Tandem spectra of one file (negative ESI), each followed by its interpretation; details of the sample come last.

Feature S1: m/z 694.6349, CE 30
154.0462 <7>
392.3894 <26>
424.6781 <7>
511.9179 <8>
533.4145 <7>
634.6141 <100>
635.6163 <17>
Ion C43H84NO5-, likely [M+CH3COO]- of C41H81NO3; structure open. Likely class: Sphingolipids. It comes off at 18.5 min.
Peak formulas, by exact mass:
- 392.3894 C26H50NO-
- 634.6141 C41H80NO3- (C2H4O2 lost)

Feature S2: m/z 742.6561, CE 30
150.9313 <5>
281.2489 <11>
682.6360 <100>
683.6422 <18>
[M+CH3COO]- of Cer 42:0;O4, C42H85NO5. It comes off at 18.5 min.
Peak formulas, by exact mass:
- 281.2489 C18H33O2-
- 682.6360 C42H84NO5- (C2H4O2 lost)

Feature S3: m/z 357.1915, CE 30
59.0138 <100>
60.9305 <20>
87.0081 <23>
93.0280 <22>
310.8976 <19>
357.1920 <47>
Ion formula C18H29O7-; adduct and structure open. It comes off at 18.5 min.
Peak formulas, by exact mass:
- 59.0138 C2H3O2-
- 87.0081 C3H3O3-
- 357.1920 C18H29O7- (precursor)

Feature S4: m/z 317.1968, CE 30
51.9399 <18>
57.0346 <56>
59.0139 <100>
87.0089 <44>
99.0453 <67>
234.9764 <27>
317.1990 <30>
Ion formula C16H29O6-; adduct and structure open. It comes off at 18.5 min.
Peak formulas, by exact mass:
- 57.0346 C3H5O-
- 59.0139 C2H3O2-
- 87.0089 C3H3O3-
- 99.0453 C5H7O2-
- 317.1990 C16H29O6- (precursor)

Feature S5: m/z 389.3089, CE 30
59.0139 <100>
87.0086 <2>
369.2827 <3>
C22H45O3S- fits the precursor and fragments; [M-H]- of C22H46O3S. Structure not assigned. It comes off at 18.5 min.
Peak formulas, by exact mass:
- 59.0139 C2H3O2-

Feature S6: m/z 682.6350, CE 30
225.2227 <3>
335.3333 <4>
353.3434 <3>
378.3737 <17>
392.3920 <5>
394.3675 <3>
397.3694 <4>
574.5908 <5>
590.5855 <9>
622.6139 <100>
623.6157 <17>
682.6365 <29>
[M+CH3COO]- of Cer 40:0;O2, C40H81NO3. It comes off at 18.5 min.
Peak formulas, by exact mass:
- 378.3737 C25H48NO-
- 622.6139 C40H80NO3- (C2H4O2 lost)
- 682.6365 C42H84NO5- (precursor)

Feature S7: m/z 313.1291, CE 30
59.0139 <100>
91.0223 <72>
Ion formula C15H21O7-; adduct and structure open. This ion alone may not settle the call. It comes off at 18.4 min.
Peak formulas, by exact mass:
- 59.0139 C2H3O2-

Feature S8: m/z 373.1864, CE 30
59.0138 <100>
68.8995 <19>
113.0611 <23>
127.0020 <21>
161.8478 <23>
Ion formula C18H29O8-; adduct and structure open. It comes off at 18.4 min.
Peak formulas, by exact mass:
- 59.0138 C2H3O2-
- 113.0611 C6H9O2-

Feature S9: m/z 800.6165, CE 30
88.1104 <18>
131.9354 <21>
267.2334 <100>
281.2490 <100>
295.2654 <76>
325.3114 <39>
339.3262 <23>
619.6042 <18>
Ion C45H87NO8P-, likely [M-H]- of C45H88NO8P; structure open. Likely class: Glycerophospholipids. It comes off at 18.5 min.
Peak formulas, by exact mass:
- 267.2334 C17H31O2-
- 281.2490 C18H33O2-
- 325.3114 C21H41O2-
- 339.3262 C22H43O2-
- 619.6042 C41H79O3-

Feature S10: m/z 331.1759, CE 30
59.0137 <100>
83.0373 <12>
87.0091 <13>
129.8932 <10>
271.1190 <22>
Ion formula C16H27O7-; adduct and structure open. It comes off at 18.4 min.
Peak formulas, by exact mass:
- 59.0137 C2H3O2-
- 87.0091 C3H3O3-
- 271.1190 C13H19O6- (C3H8O lost)

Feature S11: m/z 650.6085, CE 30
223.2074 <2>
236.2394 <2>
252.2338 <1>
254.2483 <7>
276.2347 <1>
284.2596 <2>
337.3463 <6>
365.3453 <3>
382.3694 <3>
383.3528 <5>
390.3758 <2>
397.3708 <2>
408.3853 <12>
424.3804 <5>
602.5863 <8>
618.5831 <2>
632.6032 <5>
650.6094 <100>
Ion C41H80NO4-, likely [M-H]- of C41H81NO4; structure open. It comes off at 18.5 min.
Peak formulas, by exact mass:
- 223.2074 C15H27O-
- 252.2338 C16H30NO-
- 254.2483 C16H32NO-
- 284.2596 C17H34NO2-
- 382.3694 C24H48NO2-
- 383.3528 C24H47O3-
- 408.3853 C26H50NO2-
- 424.3804 C26H50NO3-
- 602.5863 C40H76NO2- (CH4O2 lost)
- 618.5831 C40H76NO3- (CH4O lost)
- 650.6094 C41H80NO4- (precursor)

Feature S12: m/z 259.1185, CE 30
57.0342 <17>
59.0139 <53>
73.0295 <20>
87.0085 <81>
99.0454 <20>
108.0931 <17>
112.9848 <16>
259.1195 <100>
Ion formula C12H19O6-; adduct and structure open. It comes off at 18.4 min.
Peak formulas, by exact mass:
- 57.0342 C3H5O-
- 59.0139 C2H3O2-
- 73.0295 C3H5O2-
- 87.0085 C3H3O3-
- 99.0454 C5H7O2-
- 259.1195 C12H19O6- (precursor)

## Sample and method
Organism or sample type: Caenorhabditis elegans
MS platform: Thermo Orbitrap ID-X Tribrid
Study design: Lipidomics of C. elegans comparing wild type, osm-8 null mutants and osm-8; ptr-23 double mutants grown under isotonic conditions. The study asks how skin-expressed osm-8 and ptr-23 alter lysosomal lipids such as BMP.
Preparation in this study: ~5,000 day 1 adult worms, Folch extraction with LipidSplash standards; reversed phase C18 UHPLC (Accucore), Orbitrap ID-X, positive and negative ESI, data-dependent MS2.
Sample: medium: NGM plates with OP50, 51 mM NaCl; method: negative mode lipidomics, C18; genotype: wild type; time: day 1 adult; material: whole worms (day 1 adults)
Dataset: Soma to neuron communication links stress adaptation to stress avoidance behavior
